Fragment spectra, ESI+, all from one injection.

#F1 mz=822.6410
131.074|9, 145.119|9, 157.120|8, 170.134|10, 184.074|9, 208.132|8 [C12H18NO2+], 239.232|9, 365.251|8, 551.471|9, 589.462|8
616.607|10, 661.638|8, 807.612|12, 822.640|100 [C48H89NO7P+ precursor]
What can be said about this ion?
[M+H]+ of PC O-40:5, C48H88NO7P (rule-based lipid annotation). Retention time: 12.0 min.

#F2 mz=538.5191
109.098|2, 113.137|2, 147.016|2, 175.018|2, 252.268|15 [C17H34N+], 253.270|2, 256.264|4, 264.268|100 [C18H34N+], 265.271|19, 281.291|2
282.279|13 [C18H36NO+], 283.283|4, 299.302|3, 520.508|2
What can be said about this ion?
ceramide; Cer 18:1;O2/16:0; C34H67NO3; [M+H]+. Retention time: 12.5 min.

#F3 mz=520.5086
82.068|5, 110.073|5, 181.018|5, 184.191|5, 252.267|15 [C17H34N+], 253.305|5, 262.222|5, 264.269|100 [C18H34N+], 265.270|29, 266.273|9
282.277|18 [C18H36NO+], 315.040|4, 381.323|4, 502.491|4
What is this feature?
ceramide; Cer 18:1;O2/16:0; C34H67NO3; [M+H-H2O]+. Double-bond positions are not determined. Retention time: 12.5 min.

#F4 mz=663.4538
117.089|8, 282.282|9, 439.202|31 [C26H32O4P+], 440.203|10, 495.266|100 [C30H40O4P+ (C12H24 lost)], 495.346|10, 496.270|38, 551.327|88 [C34H48O4P+ (C8H16 lost)], 552.331|40, 553.330|12
607.391|51 [C38H56O4P+ (C4H8 lost)], 608.391|20, 609.398|12, 663.454|20 [C42H64O4P+ precursor]
Which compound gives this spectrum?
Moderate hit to Tris(2,4-di-tert-butylphenyl)phosphate, CC(C)(C)c1ccc(OP(=O)(Oc2ccc(C(C)(C)C)cc2C(C)(C)C)Oc2ccc(C(C)(C)C)cc2C(C)(C)C)c(C(C)(C)C)c1; C42H63O4P as [M+H]+. The formula is firmer than the structure. Compound class: Organic phosphoric acids and derivatives. Retention time: 12.9 min.

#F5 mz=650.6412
97.062|13, 123.117|14 [C9H15+], 124.968|11, 247.252|13, 252.268|13 [C17H34N+], 264.270|100 [C18H34N+], 265.271|23, 282.281|43, 283.278|11, 368.388|13 [C24H50NO+]
481.042|11, 634.644|11, 647.450|12, 648.672|11
Best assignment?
Cer 18:1;O2/24:0, C42H83NO3, [M+H]+; ceramide by its class-specific fragments. Double-bond positions are not determined. Retention time: 13.0 min.

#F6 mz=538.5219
95.082|11, 225.017|13, 252.272|15, 256.267|15, 264.270|100 [C18H34N+], 265.270|38, 271.202|13, 275.174|11, 281.742|12, 282.280|69 [C18H36NO+]
283.280|23, 299.310|20, 343.213|11, 520.507|11 [C34H66NO2+ (H2O lost)]
Best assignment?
ceramide; Cer 18:1;O2/16:0; C34H67NO3; [M+H]+. Double-bond positions are not determined. Retention time: 13.0 min.

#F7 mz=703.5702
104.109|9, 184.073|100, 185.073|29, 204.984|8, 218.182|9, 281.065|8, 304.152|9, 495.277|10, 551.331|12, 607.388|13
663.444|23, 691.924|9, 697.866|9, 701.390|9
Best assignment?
SM 34:1;O2, C39H79N2O6P, [M+H]+; sphingomyelin by its class-specific fragments. Retention time: 13.1 min.

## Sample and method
Species named by the depositors: Homo sapiens
Instrument: maXis
Preparation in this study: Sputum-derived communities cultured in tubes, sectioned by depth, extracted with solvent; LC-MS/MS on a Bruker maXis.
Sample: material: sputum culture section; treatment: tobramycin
Dataset: 3D WinCF Tubes
